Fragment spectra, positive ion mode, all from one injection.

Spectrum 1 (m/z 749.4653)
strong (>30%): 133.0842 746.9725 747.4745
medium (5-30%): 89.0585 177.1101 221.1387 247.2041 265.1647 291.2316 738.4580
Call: Unknown. Retention time: 6.2 min.

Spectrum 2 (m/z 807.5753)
strong (>30%): 413.2647 415.2815
medium (5-30%): 357.2776 [C24H37O2+] 414.2682 416.2832 433.2906 807.5768 [C48H80NaO8+ (precursor)]
weak (<5%): 417.2845 434.2919 608.4218
Call: The ion is C48H80NaO8+. Likely class: Steroids and steroid derivatives. Estimated probability 0.96. Retention time: 5.5 min.

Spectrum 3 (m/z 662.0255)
strong (>30%): 662.0258 [C24H18BrFN7O10+ (precursor)]
medium (5-30%): 86.0960
weak (<5%): 100.1088 116.1038 276.0794 372.8212 546.9201 572.9436 644.0126 [C24H16BrFN7O9+ (H2O lost)] 660.4911
Call: Best formula C24H17BrFN7O10 as [M+H]+; not identified further. Retention time: 6.0 min.

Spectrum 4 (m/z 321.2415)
strong (>30%): 121.0995 [C9H13+] 247.2045 [C17H27O+ (C3H6O2 lost)] 303.2304 [C20H31O2+ (H2O lost)] 319.2224 321.2411 [C20H33O3+ (precursor)]
medium (5-30%): 81.0689 [C6H9+] 109.0630 [C7H9O+] 119.0848 [C9H11+] 221.1512 [C14H21O2+ (C6H12O lost)] 304.2381 [C20H32O2+•]
Call: The ion is C20H33O3+. Estimated probability 1.00. Retention time: 6.4 min.

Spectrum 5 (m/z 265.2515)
strong (>30%): 247.2402 [C18H31+ (H2O lost)] 265.2518 [C18H33O+ (precursor)]
medium (5-30%): 83.0854 [C6H11+ (C12H22O lost)] 95.0844 [C7H11+ (C11H22O lost)] 97.1001 [C7H13+ (C11H20O lost)] 109.1013 [C8H13+ (C10H20O lost)] 111.1172 [C8H15+ (C10H18O lost)] 135.1155 [C10H15+ (C8H18O lost)] 149.1321 [C11H17+ (C7H16O lost)] 177.1638
Call: The ion is C18H33O+. Likely class: Fatty Acyls. Estimated probability 1.00. Retention time: 6.5 min.

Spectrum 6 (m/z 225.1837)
strong (>30%): 95.0837 [C7H11+ (C7H14O2 lost)] 109.0990 123.1168 [C9H15+ (C5H10O2 lost)] 179.1785 [C13H23+ (CH2O2 lost)] 189.1620 [C14H21+ (2 H2O lost)] 207.1714 [C14H23O+ (H2O lost)] 225.1826 [C14H25O2+ (precursor)]
medium (5-30%): 83.0854 [C6H11+ (C8H14O2 lost)] 97.1021 137.0950 [C9H13O+ (C5H12O lost)]
Call: The ion is C14H25O2+. Estimated probability 1.00. Retention time: 5.6 min.

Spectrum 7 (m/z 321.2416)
strong (>30%): 247.2030 [C17H27O+ (C3H6O2 lost)] 303.2318 [C20H31O2+ (H2O lost)] 319.2224 321.2424 [C20H33O3+ (precursor)]
medium (5-30%): 109.0631 [C7H9O+] 111.0793 [C7H11O+] 121.0986 161.1312 [C12H17+ (C8H16O3 lost)] 221.1517 [C14H21O2+ (C6H12O lost)] 285.2200 [C20H29O+ (2 H2O lost)]
Call: The ion is C20H33O3+. Estimated probability 1.00. Retention time: 6.4 min.

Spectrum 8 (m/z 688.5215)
strong (>30%): 688.5211 [C34H74NO12+ (precursor)]
medium (5-30%): 89.0589 [C4H9O2+] 133.0844 [C6H13O3+] 177.1100 [C8H17O4+] 671.4932 [C34H71O12+ (NH3 lost)] 672.4965
weak (<5%): 85.0994 [C6H13+] 117.0888 169.1942 [C12H25+] 221.1366 [C10H21O5+]
Call: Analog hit: Polidocanol | CCCCCCCCCCCCOCCOCCOCCOCCOCCOCCOCCOCCOCCO | [M+NH4]+ | delta +88.0524 | +C4H8O2. That gives C34H70O12 ([M+NH4]+). The scaffold is a hypothesis. Retention time: 6.6 min.

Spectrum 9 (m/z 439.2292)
strong (>30%): 439.2293 [C21H36NaO8+ (precursor)]
medium (5-30%): 319.1867 379.2056 [C19H32NaO6+ (C2H4O2 lost)] 437.2494
weak (<5%): 95.0850 [C7H11+] 121.1011 [C9H13+] 177.1628 [C13H21+] 259.1647 [C15H24NaO2+ (C6H12O6 lost)] 380.2100 437.2111
Call: Likely formula C21H36O8 ([M+Na]+, ion C21H36NaO8+). Estimated probability 0.94. Retention time: 5.8 min.

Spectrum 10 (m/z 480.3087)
strong (>30%): 339.2893 [C21H39O3+ (C2H8NO4P lost)] 480.3049 [C23H47NO7P+ (precursor)]
medium (5-30%): 109.1000 [C8H13+] 165.0886 [C10H13O2+] 340.2898 341.2928 419.2552 [C21H40O6P+ (C2H7NO lost)] 425.3397 462.2940 [C23H45NO6P+ (H2O lost)]
weak (<5%): 426.3386
Call: Lipid: LPE 18:1 (C23H46NO7P, [M+H]+). The chain is known only by its carbons and double bonds. Retention time: 6.0 min.

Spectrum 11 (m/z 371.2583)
strong (>30%): 371.2572 [C24H35O3+ (precursor)]
medium (5-30%): 95.0855 [C7H11+] 135.1157 [C10H15+] 175.1106 [C12H15O+ (C12H20O2 lost)] 217.1577 [C15H21O+ (C9H14O2 lost)] 235.1680 [C15H23O2+ (C9H12O lost)] 335.2419 353.2456 [C24H33O2+ (H2O lost)]
weak (<5%): 121.0993 [C9H13+] 161.0966
Call: Level 3: C24H34O3 | [M+H]+ | CC(CCC(=O)O)C1CCC2C3=CC=C4CC(=O)CCC4(C)C3CCC21C or isomer. Retention time: 5.9 min.

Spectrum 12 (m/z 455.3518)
strong (>30%): 95.0853 [C7H11+] 261.1825 [C17H25O2+ (C13H22O lost)] 313.2723 [C19H37O3+ (C11H10 lost)] 437.3395 [C30H45O2+ (H2O lost)] 455.3534 [C30H47O3+ (precursor)]
medium (5-30%): 175.1458 [C13H19+] 177.1613 [C13H21+] 289.2141 [C19H29O2+ (C11H18O lost)] 314.2787 419.3304 [C30H43O+ (2 H2O lost)]
Call: The ion is C30H47O3+. Estimated probability 1.00. Retention time: 5.8 min.

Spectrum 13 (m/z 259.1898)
strong (>30%): 111.0426 [C6H7O2+ (C8H20O2 lost)] 129.0529 [C6H9O3+ (C8H18O lost)] 185.1150 [C10H17O3+ (piece *C(=O)CCCCC(=O)OCCCC)]
medium (5-30%): 101.0580 [C5H9O2+ (piece *C(=O)OCCCC)] 130.0581 147.0634 [C6H11O4+ (C8H16 lost)] 186.1154
weak (<5%): 203.1226 242.1564 259.1897 [C14H27O4+ (precursor)]
Call: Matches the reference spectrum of dibutyladipate. Formula C14H26O4, ion [M+H]+, structure CCCCOC(=O)CCCCC(=O)OCCCC. No standard was run, so an isomer is possible. Retention time: 6.2 min.

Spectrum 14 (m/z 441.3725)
strong (>30%): 423.3613 [C30H47O+ (H2O lost)] 441.3715 [C30H49O2+ (precursor)]
medium (5-30%): 95.0844 [C7H11+] 121.1005 [C9H13+] 161.1312 [C12H17+] 163.1467 [C12H19+] 175.1475 [C13H19+] 203.1786 [C15H23+] 215.1787 [C16H23+] 221.1890 [C15H25O+]
Call: Formula C30H48O2, ion [M+H]+. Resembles Soyaspongenol C (CC1(C)C=CC2(C)CCC3(C)C(=CCC4C5(C)CCC(O)C(C)(CO)C5CCC43C)C2C1) but not peak for peak; possibly an isomer. Belongs to Prenol lipids. Retention time: 6.6 min.

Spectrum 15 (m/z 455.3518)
strong (>30%): 261.1835 [C17H25O2+ (C13H22O lost)] 437.3402 [C30H45O2+ (H2O lost)] 455.3509 [C30H47O3+ (precursor)]
medium (5-30%): 95.0851 [C7H11+] 133.1015 135.1148 [C10H15+] 193.1572 [C13H21O+] 262.1860 419.3286 [C30H43O+ (2 H2O lost)] 438.3444
Call: The ion is C30H47O3+. Likely class: Prenol lipids. Estimated probability 1.00. Retention time: 5.7 min.

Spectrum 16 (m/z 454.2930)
strong (>30%): 313.2729 [C19H37O3+ (C2H8NO4P lost)] 454.2932 [C21H45NO7P+ (precursor)]
medium (5-30%): 216.0615 [C5H15NO6P+] 282.2785 [C18H36NO+ (C3H9O6P lost)] 314.2763 393.2398 [C19H38O6P+ (C2H7NO lost)] 436.2825 437.2853
weak (<5%): 95.0856 439.3585
Call: LPE 16:0, C21H44NO7P, [M+H]+; lysophosphatidylethanolamine by its class-specific fragments. The spectrum gives chain length, not branching or attachment site. Retention time: 5.9 min.

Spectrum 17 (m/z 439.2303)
strong (>30%): 439.2297 [C21H36NaO8+ (precursor)]
medium (5-30%): 177.1638 [C13H21+] 319.1859 379.2086
weak (<5%): 95.0851 [C7H11+] 107.0842 [C8H11+] 121.1010 [C9H13+] 320.1900 377.2314 437.2481
Call: Likely formula C21H36O8 ([M+Na]+, ion C21H36NaO8+). Likely class: Carboxylic acids and derivatives. Estimated probability 0.95. Retention time: 5.8 min.

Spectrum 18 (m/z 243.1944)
strong (>30%): 95.0844 [C7H11+ (C7H16O3 lost)] 109.0991 [C8H13+ (C6H14O3 lost)] 179.1778 189.1617 [C14H21+ (3 H2O lost)] 207.1732 [C14H23O+ (2 H2O lost)] 225.1826 [C14H25O2+ (H2O lost)]
medium (5-30%): 81.0689 [C6H9+ (C8H18O3 lost)] 97.0987 123.1164 [C9H15+ (C5H12O3 lost)] 208.1766
Call: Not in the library, but it fragments like 3-hydroxylauric acid (CCCCCCCCCC(O)CC(=O)O) offset by +26.0157 = +C2H2. Formula C14H26O3, [M+H]+. Treat the relationship as a lead only. Retention time: 5.6 min.

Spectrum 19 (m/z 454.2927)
strong (>30%): 313.2735 [C19H37O3+ (C2H8NO4P lost)] 454.2935 [C21H45NO7P+ (precursor)]
medium (5-30%): 216.0632 282.2793 314.2773 393.2403 421.3486 436.2827 439.3565
weak (<5%): 193.1591
Call: LPE 16:0, C21H44NO7P, [M+H]+; lysophosphatidylethanolamine by its class-specific fragments. Retention time: 5.9 min.

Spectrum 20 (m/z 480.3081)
strong (>30%): 339.2893 [C21H39O3+ (C2H8NO4P lost)] 480.3051 [C23H47NO7P+ (precursor)]
medium (5-30%): 216.0631 265.2515 [C18H33O+] 308.2931 [C20H38NO+ (C3H9O6P lost)] 309.2992 340.2926 419.2635 462.2946 [C23H45NO6P+ (H2O lost)] 463.3014
Call: Fragments are those of a lysophosphatidylethanolamine. Mass fits LPE 18:1, C23H46NO7P, as [M+H]+. Retention time: 6.0 min.

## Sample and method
Species: Homo sapiens
Acquired on: maXis
Study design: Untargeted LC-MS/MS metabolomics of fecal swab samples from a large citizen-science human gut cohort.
Material: feces
Extract: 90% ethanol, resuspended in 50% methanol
Clinical group: unhealthy (not otherwise specified)
Dataset: AmericanGut3K dataset
Repository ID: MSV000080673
